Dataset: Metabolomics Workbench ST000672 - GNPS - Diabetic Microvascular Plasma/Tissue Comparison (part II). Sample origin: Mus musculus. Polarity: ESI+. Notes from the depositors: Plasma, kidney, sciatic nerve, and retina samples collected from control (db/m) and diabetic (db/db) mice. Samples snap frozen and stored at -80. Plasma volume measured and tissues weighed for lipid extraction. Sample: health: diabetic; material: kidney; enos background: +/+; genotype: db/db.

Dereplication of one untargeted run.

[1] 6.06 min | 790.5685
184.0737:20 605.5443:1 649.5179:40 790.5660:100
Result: [M+H]+ of PC O-38:7, C46H80NO7P (rule-based lipid annotation).
Peak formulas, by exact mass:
- m/z 790.5660 C46H81NO7P+ precursor
- m/z 184.0737 C5H15NO4P+

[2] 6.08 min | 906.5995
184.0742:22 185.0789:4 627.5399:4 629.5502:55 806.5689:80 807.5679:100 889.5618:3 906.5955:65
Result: The ion is best explained as C47H89NO13P+.
Peak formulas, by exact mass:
- m/z 629.5502 C41H73O4+
- m/z 184.0742 C5H15NO4P+

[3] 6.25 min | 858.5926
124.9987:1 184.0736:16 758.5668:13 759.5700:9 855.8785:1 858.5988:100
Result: Ion C50H85NO8P+, likely [M+H]+ of C50H84NO8P; structure open. Likely class: Glycerophospholipids. Estimated probability 0.90.
Peak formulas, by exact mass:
- m/z 858.5988 C50H85NO8P+ precursor
- m/z 759.5700 C46H80O6P+ (C4H5NO2 lost)
- m/z 184.0736 C5H15NO4P+

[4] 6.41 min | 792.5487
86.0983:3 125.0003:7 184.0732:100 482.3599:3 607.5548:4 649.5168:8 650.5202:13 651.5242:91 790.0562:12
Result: Precursor ion composition C45H79NO8P+; no structure assigned.
Peak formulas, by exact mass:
- m/z 184.0732 C5H15NO4P+
- m/z 125.0003 C2H6O4P+

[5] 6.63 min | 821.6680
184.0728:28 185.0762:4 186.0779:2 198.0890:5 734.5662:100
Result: Composition C45H94N2O8P+; not identified further. Estimated probability 0.96.
Peak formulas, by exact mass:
- m/z 734.5662 C40H81NO8P+ (C5H13N lost)
- m/z 198.0890 C6H17NO4P+
- m/z 184.0728 C5H15NO4P+

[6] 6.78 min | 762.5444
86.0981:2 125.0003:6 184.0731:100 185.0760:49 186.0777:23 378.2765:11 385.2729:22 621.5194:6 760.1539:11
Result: Ion formula probably C44H77NO7P+. Likely class: Glycerophospholipids. Estimated probability 0.78.
Peak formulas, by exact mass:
- m/z 378.2765 C19H41NO4P+
- m/z 184.0731 C5H15NO4P+
- m/z 125.0003 C2H6O4P+

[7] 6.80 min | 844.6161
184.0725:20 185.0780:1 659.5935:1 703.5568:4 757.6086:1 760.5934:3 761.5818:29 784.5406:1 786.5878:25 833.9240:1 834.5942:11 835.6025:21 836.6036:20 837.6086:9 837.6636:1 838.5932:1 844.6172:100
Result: Lipid: PC O-42:8 (C50H86NO7P, [M+H]+).
Peak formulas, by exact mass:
- m/z 844.6172 C50H87NO7P+ precursor
- m/z 786.5878 C48H83O6P+•
- m/z 761.5818 C46H82O6P+ (C4H5NO lost)
- m/z 184.0725 C5H15NO4P+

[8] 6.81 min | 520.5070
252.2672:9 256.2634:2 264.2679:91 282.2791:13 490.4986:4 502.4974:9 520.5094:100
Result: Composition C34H66NO2+; not identified further. Likely class: Sphingolipids. Estimated probability 1.00.
Peak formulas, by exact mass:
- m/z 520.5094 C34H66NO2+ precursor
- m/z 502.4974 C34H64NO+ (H2O lost)
- m/z 490.4986 C33H64NO+ (CH2O lost)
- m/z 282.2791 C18H36NO+
- m/z 264.2679 C18H34N+
- m/z 252.2672 C17H34N+

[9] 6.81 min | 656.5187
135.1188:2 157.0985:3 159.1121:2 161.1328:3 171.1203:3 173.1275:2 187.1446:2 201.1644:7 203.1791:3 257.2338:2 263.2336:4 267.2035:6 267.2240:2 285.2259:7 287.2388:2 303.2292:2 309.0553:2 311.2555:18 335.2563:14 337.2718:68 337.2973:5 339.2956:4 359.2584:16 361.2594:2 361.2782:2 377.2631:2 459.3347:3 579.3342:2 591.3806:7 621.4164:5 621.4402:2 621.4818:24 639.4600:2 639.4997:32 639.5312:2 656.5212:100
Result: Ion C41H70NO5+, likely [M+NH4]+ of C41H66O5; structure open. Likely class: Glycerolipids. Estimated probability 0.95.
Peak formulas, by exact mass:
- m/z 656.5212 C41H70NO5+ precursor
- m/z 639.4997 C41H67O5+ (NH3 lost)
- m/z 359.2584 C23H35O3+
- m/z 337.2718 C21H37O3+
- m/z 335.2563 C21H35O3+
- m/z 201.1644 C15H21+
- m/z 161.1328 C12H17+

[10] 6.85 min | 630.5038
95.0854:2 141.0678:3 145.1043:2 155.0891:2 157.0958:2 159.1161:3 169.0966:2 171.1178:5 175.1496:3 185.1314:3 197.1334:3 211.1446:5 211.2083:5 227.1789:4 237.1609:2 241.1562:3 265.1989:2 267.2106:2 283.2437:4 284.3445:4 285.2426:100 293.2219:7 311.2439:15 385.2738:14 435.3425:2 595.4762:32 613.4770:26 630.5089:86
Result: Fragments are those of a diacylglycerol. Mass fits DG 14:0_22:6, C39H64O5, as [M+NH4]+.
Peak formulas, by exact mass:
- m/z 630.5089 C39H68NO5+ precursor
- m/z 595.4762 C39H63O4+ (H2O + NH3 lost)
- m/z 385.2738 C25H37O3+
- m/z 285.2426 C17H33O3+
- m/z 283.2437 C21H31+
- m/z 171.1178 C13H15+

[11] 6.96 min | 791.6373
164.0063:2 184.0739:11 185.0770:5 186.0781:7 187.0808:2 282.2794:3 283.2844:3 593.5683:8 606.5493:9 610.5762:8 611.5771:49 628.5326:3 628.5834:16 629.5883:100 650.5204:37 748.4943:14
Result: Formula C43H86N2O10 ([M+H]+), rings plus double bonds: 2. No structure assigned.
Peak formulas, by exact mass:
- m/z 650.5204 C35H72NO9+
- m/z 629.5883 C42H77O3+
- m/z 628.5834 C42H76O3+•
- m/z 610.5762 C38H76NO4+
- m/z 593.5683 C42H73O+
- m/z 184.0739 C9H12O4+•

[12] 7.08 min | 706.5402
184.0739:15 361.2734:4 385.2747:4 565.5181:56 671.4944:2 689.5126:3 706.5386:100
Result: Composition C38H77NO8P+; not identified further. Likely class: Glycerophospholipids. Estimated probability 0.98.
Peak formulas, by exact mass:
- m/z 706.5386 C38H77NO8P+ precursor
- m/z 689.5126 C38H74O8P+ (NH3 lost)
- m/z 565.5181 C36H69O4+
- m/z 385.2747 C25H37O3+
- m/z 361.2734 C23H37O3+
- m/z 184.0739 C5H15NO4P+

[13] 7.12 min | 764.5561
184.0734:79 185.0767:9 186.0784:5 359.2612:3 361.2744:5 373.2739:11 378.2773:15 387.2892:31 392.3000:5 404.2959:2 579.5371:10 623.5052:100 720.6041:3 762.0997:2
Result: Lipid: PC O-36:6 (C44H78NO7P, [M+H]+).
Peak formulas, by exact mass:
- m/z 579.5371 C37H71O4+
- m/z 387.2892 C25H39O3+
- m/z 373.2739 C24H37O3+
- m/z 361.2744 C23H37O3+
- m/z 184.0734 C5H15NO4P+

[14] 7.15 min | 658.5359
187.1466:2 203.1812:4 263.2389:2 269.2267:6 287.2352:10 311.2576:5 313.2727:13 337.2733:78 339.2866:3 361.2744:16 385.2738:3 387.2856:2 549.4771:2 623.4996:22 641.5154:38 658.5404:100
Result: Fragments are those of a diacylglycerol. Mass fits DG 18:2_20:4, C41H68O5, as [M+NH4]+.
Peak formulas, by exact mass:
- m/z 658.5404 C41H72NO5+ precursor
- m/z 641.5154 C41H69O5+ (NH3 lost)
- m/z 623.4996 C41H67O4+ (H2O + NH3 lost)
- m/z 361.2744 C23H37O3+
- m/z 337.2733 C21H37O3+
- m/z 313.2727 C19H37O3+
- m/z 311.2576 C19H35O3+
- m/z 287.2352 C20H31O+
- m/z 269.2267 C20H29+

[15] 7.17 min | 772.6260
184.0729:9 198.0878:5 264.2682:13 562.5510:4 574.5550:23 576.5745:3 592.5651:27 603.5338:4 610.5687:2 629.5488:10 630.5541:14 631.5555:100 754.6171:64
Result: [M+H]+ of HexCer 38:1;O3, C44H85NO9. Estimated probability 0.93.
Peak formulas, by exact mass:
- m/z 754.6171 C44H84NO8+ (H2O lost)
- m/z 631.5555 C37H75O7+
- m/z 629.5488 C41H73O4+
- m/z 592.5651 C38H74NO3+
- m/z 574.5550 C38H72NO2+
- m/z 264.2682 C18H34N+

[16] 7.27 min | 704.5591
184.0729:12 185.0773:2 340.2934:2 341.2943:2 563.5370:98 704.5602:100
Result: Composition C39H79NO7P+; not identified further. Likely class: Glycerophospholipids. Estimated probability 0.96.
Peak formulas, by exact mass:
- m/z 704.5602 C39H79NO7P+ precursor
- m/z 563.5370 C37H71O3+
- m/z 184.0729 C5H15NO4P+

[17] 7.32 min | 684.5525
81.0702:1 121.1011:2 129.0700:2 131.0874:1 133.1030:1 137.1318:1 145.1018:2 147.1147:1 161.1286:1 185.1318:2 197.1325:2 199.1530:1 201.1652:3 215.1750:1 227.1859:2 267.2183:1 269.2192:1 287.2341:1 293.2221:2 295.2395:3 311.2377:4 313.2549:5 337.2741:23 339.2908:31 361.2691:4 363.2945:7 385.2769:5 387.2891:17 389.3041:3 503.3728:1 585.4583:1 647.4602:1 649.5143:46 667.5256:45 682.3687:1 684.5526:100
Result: [M+NH4]+ of DG 40:7, C43H70O5 (rule-based lipid annotation).
Peak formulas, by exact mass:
- m/z 684.5526 C43H74NO5+ precursor
- m/z 667.5256 C43H71O5+ (NH3 lost)
- m/z 389.3041 C25H41O3+
- m/z 387.2891 C25H39O3+
- m/z 385.2769 C25H37O3+
- m/z 363.2945 C26H37N+•
- m/z 339.2908 C21H39O3+
- m/z 337.2741 C21H37O3+
- m/z 313.2549 C22H33O+
- m/z 311.2377 C22H31O+
- m/z 201.1652 C15H21+
- m/z 145.1018 C11H13+
- m/z 121.1011 C9H13+

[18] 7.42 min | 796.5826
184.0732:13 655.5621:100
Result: Composition C45H83NO8P+; not identified further. Likely class: Glycerophospholipids. Estimated probability 1.00.
Peak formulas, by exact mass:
- m/z 184.0732 C5H15NO4P+
